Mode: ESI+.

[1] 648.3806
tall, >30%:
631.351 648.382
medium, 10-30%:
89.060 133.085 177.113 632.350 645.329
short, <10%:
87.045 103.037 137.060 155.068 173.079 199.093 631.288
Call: Ion formula C28H58NO15+; adduct and structure open. RT 2.9 min.
Peaks:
m/z 648.382 C28H58NO15+ precursor
m/z 632.350 C27H54NO15+
m/z 631.351 C28H55O15+
m/z 173.079 C8H13O4+
m/z 137.060 C8H9O2+
m/z 133.085 C6H13O3+
m/z 89.060 C4H9O2+
m/z 87.045 C4H7O2+

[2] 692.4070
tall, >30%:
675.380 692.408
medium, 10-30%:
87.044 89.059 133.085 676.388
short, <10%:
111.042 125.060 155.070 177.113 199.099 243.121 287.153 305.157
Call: Ion formula C30H62NO16+; adduct and structure open. RT 3.0 min.
Peaks:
m/z 692.408 C30H62NO16+ precursor
m/z 675.380 C30H59O16+
m/z 305.157 C14H25O7+
m/z 243.121 C12H19O5+
m/z 155.070 C8H11O3+
m/z 133.085 C6H13O3+
m/z 125.060 C7H9O2+
m/z 111.042 C6H7O2+
m/z 89.059 C4H9O2+
m/z 87.044 C4H7O2+

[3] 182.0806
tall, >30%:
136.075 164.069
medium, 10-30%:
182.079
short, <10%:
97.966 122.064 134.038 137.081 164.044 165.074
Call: Ion C9H12NO3+, likely [M+H]+ of C9H11NO3; structure open. RT 3.0 min.
Peaks:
m/z 182.079 C9H12NO3+ precursor
m/z 164.069 C9H10NO2+
m/z 136.075 C8H10NO+

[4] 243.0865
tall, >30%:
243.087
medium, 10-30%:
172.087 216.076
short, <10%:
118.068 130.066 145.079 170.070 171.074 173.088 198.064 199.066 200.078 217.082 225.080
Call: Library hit: lumichrome; C12H10N4O2; [M+H]+; c12cc(C)c(C)cc1nc1c(=O)[nH]c(=O)[nH]c1n2. Compound class: Pteridines and derivatives. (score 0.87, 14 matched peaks). RT 3.1 min.
Peaks:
m/z 243.087 C12H11N4O2+ precursor
m/z 216.076 C11H10N3O2+
m/z 198.064 C11H8N3O+
m/z 172.087 C10H10N3+
m/z 170.070 C10H8N3+
m/z 130.066 C9H8N+

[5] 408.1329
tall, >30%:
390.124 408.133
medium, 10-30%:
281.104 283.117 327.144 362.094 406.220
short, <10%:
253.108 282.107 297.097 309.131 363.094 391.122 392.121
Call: Level 4: C15H15F2N9O3 | [M+H]+. RT 3.2 min.
Peaks:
m/z 408.133 C15H16F2N9O3+ precursor
m/z 390.124 C15H14F2N9O2+
m/z 327.144 C15H16FN8+

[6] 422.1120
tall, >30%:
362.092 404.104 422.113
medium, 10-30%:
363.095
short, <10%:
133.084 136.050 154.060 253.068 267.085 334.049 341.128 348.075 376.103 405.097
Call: Best formula C15H13F2N9O4 as [M+H]+; not identified further. RT 3.2 min.
Peaks:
m/z 422.113 C15H14F2N9O4+ precursor
m/z 404.104 C15H12F2N9O3+
m/z 376.103 C14H12F2N9O2+
m/z 362.092 C13H10F2N9O2+
m/z 341.128 C15H14FN8O+
m/z 334.049 C12H6F2N7O3+
m/z 253.068 C8H9N6O4+
m/z 154.060 C6H8N3O2+

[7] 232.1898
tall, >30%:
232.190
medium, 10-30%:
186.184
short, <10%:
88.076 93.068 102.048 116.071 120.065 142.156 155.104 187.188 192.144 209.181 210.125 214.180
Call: Ion C12H26NO3+, likely [M+H]+ of C12H25NO3; structure open. RT 3.3 min.
Peaks:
m/z 232.190 C12H26NO3+ precursor
m/z 214.180 C12H24NO2+
m/z 186.184 C11H24NO+
m/z 120.065 C4H10NO3+
m/z 116.071 C5H10NO2+
m/z 88.076 C4H10NO+

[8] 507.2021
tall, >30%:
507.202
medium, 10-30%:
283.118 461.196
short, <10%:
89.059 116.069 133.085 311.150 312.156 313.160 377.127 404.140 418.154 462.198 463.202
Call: Ion C22H31N6O6S+, likely [M+H]+ of C22H30N6O6S; structure open. RT 3.6 min.
Possible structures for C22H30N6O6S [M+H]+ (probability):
CCCc1nn(C)c2c(=O)[nH]c(-c3cc(S(=O)(=O)NCCN(C)CC(=O)O)ccc3OCC)nc12 (in silico) (0.13)
not listed (0.87)
Peaks:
m/z 507.202 C22H31N6O6S+ precursor
m/z 461.196 C21H29N6O4S+
m/z 418.154 C19H24N5O4S+
m/z 377.127 C17H21N4O4S+

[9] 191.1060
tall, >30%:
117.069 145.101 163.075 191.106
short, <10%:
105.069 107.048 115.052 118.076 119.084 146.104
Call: Ion formula C12H15O2+; adduct and structure open. RT 3.6 min.
Peaks:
m/z 191.106 C12H15O2+ precursor
m/z 163.075 C10H11O2+
m/z 145.101 C11H13+
m/z 119.084 C9H11+
m/z 117.069 C9H9+
m/z 115.052 C9H7+
m/z 107.048 C7H7O+

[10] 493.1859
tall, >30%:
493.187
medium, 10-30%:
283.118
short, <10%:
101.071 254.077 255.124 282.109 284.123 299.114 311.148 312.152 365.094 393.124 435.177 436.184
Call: Ion C21H29N6O6S+, likely [M+H]+ of C21H28N6O6S; structure open. RT 3.9 min.
Peaks:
m/z 493.187 C21H29N6O6S+ precursor
m/z 435.177 C19H27N6O4S+
m/z 101.071 C4H9N2O+

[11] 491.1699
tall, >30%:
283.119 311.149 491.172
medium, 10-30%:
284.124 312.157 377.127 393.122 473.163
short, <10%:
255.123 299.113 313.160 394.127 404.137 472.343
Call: Ion C21H27N6O6S+, likely [M+H]+ of C21H26N6O6S; structure open. Class: Benzene and substituted derivatives. RT 4.0 min.
Peaks:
m/z 491.172 C21H27N6O6S+ precursor
m/z 404.137 C18H22N5O4S+
m/z 393.122 C17H21N4O5S+
m/z 377.127 C17H21N4O4S+

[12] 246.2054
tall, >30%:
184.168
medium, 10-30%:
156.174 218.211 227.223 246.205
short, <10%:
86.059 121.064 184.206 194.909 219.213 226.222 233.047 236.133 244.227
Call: Ion C13H28NO3+, likely [M+H]+ of C13H27NO3; structure open. RT 4.4 min.
Possible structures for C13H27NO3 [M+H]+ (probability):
CCCCCCCCN(C=O)CCOCCO (in silico) (0.14)
N-[2-(2-hydroxyethoxy)ethyl]nonanamide, CCCCCCCCC(=O)NCCOCCO (0.08)
not listed (0.78)
Peaks:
m/z 246.205 C13H28NO3+ precursor
m/z 218.211 C12H28NO2+
m/z 184.206 C12H26N+
m/z 184.168 C11H22NO+
m/z 156.174 C10H22N+
m/z 121.064 C8H9O+
m/z 86.059 C4H8NO+

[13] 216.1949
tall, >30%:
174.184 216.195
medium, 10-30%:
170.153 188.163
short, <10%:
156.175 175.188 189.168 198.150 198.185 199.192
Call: Ion formula C12H26NO2+; adduct and structure open. RT 4.5 min.
Peaks:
m/z 216.195 C12H26NO2+ precursor
m/z 198.185 C12H24NO+
m/z 188.163 C10H22NO2+
m/z 174.184 C10H24NO+
m/z 170.153 C10H20NO+
m/z 156.175 C10H22N+

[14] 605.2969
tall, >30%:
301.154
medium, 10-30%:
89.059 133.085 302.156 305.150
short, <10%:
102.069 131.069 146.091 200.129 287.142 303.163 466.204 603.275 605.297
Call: Ion C33H41N4O7+, likely [M+H]+ of C33H40N4O7; structure open. Class: Tetrapyrroles and derivatives. RT 4.6 min.
Peaks:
m/z 605.297 C33H41N4O7+ precursor
m/z 303.163 C12H23N4O5+
m/z 301.154 C17H21N2O3+
m/z 287.142 C21H19O+
m/z 200.129 C10H18NO3+
m/z 146.091 C5H12N3O2+
m/z 131.069 C6H11O3+

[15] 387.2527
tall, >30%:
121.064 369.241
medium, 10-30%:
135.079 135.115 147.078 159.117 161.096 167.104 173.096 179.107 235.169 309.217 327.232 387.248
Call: Ion C24H35O4+, likely [M+H]+ of C24H34O4; structure open. Class: Steroids and steroid derivatives. RT 4.7 min.
Possible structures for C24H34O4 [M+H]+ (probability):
CC(C(O)CC(=O)O)C1CCC2C3CCC4=CC(=O)C=CC4(C)C3CCC12C (in silico) (0.08)
CC(=O)C1(C(C)C(O)O)CCC2C3CCC4=CC(=O)C=CC4(C)C3CCC21C (0.04)
CCC(O)(O)C1(C(C)=O)CCC2C3CCC4=CC(=O)C=CC4(C)C3CCC21C (0.04)
CC12C=CC(=O)C=C1CCC1C2CCC2(C)C(C(CO)CCC(=O)O)CCC12 (0.03)
not listed (0.81)
Peaks:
m/z 387.248 C24H35O4+ precursor
m/z 369.241 C24H33O3+
m/z 327.232 C22H31O2+
m/z 309.217 C22H29O+
m/z 235.169 C15H23O2+
m/z 179.107 C11H15O2+
m/z 173.096 C12H13O+
m/z 161.096 C11H13O+
m/z 159.117 C12H15+
m/z 135.115 C10H15+
m/z 135.079 C9H11O+
m/z 121.064 C8H9O+

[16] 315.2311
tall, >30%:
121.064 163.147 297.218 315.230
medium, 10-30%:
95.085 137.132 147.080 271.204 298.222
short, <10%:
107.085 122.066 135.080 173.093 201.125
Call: Level 3: related to the [M+H]+ ion of Methandrostenolone, CC12C=CC(=O)C=C1CCC1C2CCC2(C)C1CCC2(C)O, with +CH2 (+14.0157 Da). So [M+H]+ of C21H30O2. Likely change: one more CH2 (methylated form or homolog). The formula is firmer than the structure. RT 4.9 min.
Peaks:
m/z 315.230 C21H31O2+ precursor
m/z 297.218 C21H29O+
m/z 201.125 C14H17O+
m/z 163.147 C12H19+
m/z 147.080 C10H11O+
m/z 137.132 C10H17+
m/z 135.080 C9H11O+
m/z 121.064 C8H9O+
m/z 107.085 C8H11+
m/z 95.085 C7H11+

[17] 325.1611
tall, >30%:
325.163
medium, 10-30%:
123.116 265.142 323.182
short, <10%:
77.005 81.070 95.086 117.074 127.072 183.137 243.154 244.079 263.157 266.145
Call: Ion C15H26NaO6+, likely [M+Na]+ of C15H26O6; structure open. RT 5.0 min.
Possible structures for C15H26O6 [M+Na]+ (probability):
2,2-bis(acetyloxymethyl)heptyl acetate, CCCCCC(COC(C)=O)(COC(C)=O)COC(C)=O (0.08)
(3,6-diacetyloxy-2,4-dimethylheptyl) acetate, CC(=O)OCC(C)C(OC(C)=O)C(C)CC(C)OC(C)=O (0.08)
not listed (0.84)
Peaks:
m/z 325.163 C15H26NaO6+ precursor
m/z 265.142 C15H21O4+
m/z 243.154 C11H24NaO4+
m/z 183.137 C11H19O2+
m/z 127.072 C5H12NaO2+
m/z 123.116 C9H15+
m/z 95.086 C7H11+
m/z 81.070 C6H9+

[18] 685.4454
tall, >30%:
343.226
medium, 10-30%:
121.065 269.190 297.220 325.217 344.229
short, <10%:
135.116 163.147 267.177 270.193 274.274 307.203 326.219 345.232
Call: Ion formula C44H61O6+; adduct and structure open. Class: Steroids and steroid derivatives. RT 5.2 min.
Peaks:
m/z 343.226 C22H31O3+
m/z 325.217 C22H29O2+
m/z 307.203 C22H27O+
m/z 297.220 C21H29O+
m/z 269.190 C19H25O+
m/z 267.177 C12H27O6+
m/z 163.147 C12H19+
m/z 135.116 C10H15+
m/z 121.065 C8H9O+

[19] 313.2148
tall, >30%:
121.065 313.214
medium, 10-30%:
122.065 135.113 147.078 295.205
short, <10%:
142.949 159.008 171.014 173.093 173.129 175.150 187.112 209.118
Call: Ion C21H29O2+, likely [M+H]+ of C21H28O2; structure open. Class: Steroids and steroid derivatives. RT 5.2 min.
Possible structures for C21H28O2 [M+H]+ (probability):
Delta(1)-progesterone, CC(=O)C1CCC2C3CCC4=CC(=O)C=CC4(C)C3CCC12C (0.32)
CC1CC2C3CCC4=CC(=O)C=CC4(C)C3CCC2(C)C1C=O (0.12)
18-hydroxypregna-1,4,20-trien-3-one, C=CC1CCC2C3CCC4=CC(=O)C=CC4(C)C3CCC12CO (0.10)
not listed (0.46)
Peaks:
m/z 313.214 C21H29O2+ precursor
m/z 295.205 C21H27O+
m/z 187.112 C13H15O+
m/z 147.078 C10H11O+
m/z 121.065 C8H9O+

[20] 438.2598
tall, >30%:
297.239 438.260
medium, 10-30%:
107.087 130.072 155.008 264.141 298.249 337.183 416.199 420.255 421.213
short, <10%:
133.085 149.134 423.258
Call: lysophosphatidylethanolamine; LPE 15:1; C20H40NO7P; [M+H]+. Double-bond position and branching are not determined. RT 5.2 min.
Peaks:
m/z 438.260 C20H41NO7P+ precursor
m/z 297.239 C18H33O3+
m/z 155.008 C3H8O5P+
m/z 133.085 C6H13O3+

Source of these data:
Organism or sample type: Homo sapiens
Acquired on: maXis impact HD
Study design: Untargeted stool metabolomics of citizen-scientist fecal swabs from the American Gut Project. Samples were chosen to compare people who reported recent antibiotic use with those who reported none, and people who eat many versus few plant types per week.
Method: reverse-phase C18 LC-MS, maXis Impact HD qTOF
Material: stool (fecal swab)
Extract: 90% ethanol-water
Study: American Gut Phase 1 - Metabolomics
